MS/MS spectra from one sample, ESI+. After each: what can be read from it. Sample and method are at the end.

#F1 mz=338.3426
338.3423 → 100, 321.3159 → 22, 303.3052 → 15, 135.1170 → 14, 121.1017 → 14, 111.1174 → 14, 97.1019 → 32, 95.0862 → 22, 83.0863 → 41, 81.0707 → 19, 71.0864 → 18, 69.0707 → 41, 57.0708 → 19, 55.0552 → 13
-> The ion is C22H44NO+. Likely class: Fatty Acyls. Possibly formed in the source. Confidence 1.00. Eluted at 8.2 min.
Fragment ions: 55.0552 C4H7+ | 57.0708 C4H9+ | 69.0707 C5H9+ | 71.0864 C5H11+ | 81.0707 C6H9+ | 83.0863 C6H11+ | 95.0862 C7H11+ | 97.1019 C7H13+ | 111.1174 C8H15+ | 121.1017 C9H13+ | 135.1170 C10H15+ | 303.3052 C22H39+ (H2O + NH3 lost) | 321.3159 C22H41O+ (NH3 lost) | 338.3423 C22H44NO+ precursor

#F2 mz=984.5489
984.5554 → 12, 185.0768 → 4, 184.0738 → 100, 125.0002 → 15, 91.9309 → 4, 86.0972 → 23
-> Unknown. Eluted at 8.3 min.

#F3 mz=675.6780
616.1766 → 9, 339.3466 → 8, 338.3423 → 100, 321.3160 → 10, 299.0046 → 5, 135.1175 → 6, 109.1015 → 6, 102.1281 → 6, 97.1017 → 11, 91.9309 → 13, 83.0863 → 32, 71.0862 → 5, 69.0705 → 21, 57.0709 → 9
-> The ion is C44H87N2O2+. Confidence 0.97. Eluted at 8.2 min.
Fragment ions: 57.0709 C4H9+ | 69.0705 C5H9+ | 71.0862 C5H11+ | 83.0863 C6H11+ | 97.1017 C7H13+ | 102.1281 C6H16N+ | 109.1015 C8H13+ | 135.1175 C10H15+ | 321.3160 C22H41O+ | 338.3423 C22H44NO+

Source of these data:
Sample origin: Homo sapiens
Mass spectrometer: Q-Exactive
Study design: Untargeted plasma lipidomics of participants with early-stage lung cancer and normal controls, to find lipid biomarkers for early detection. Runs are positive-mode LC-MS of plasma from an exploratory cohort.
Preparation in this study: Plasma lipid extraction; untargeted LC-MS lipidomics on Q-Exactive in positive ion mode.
Method: positive mode LC-MS, Q-Exactive
Clinical group: normal control
Material: plasma
Title: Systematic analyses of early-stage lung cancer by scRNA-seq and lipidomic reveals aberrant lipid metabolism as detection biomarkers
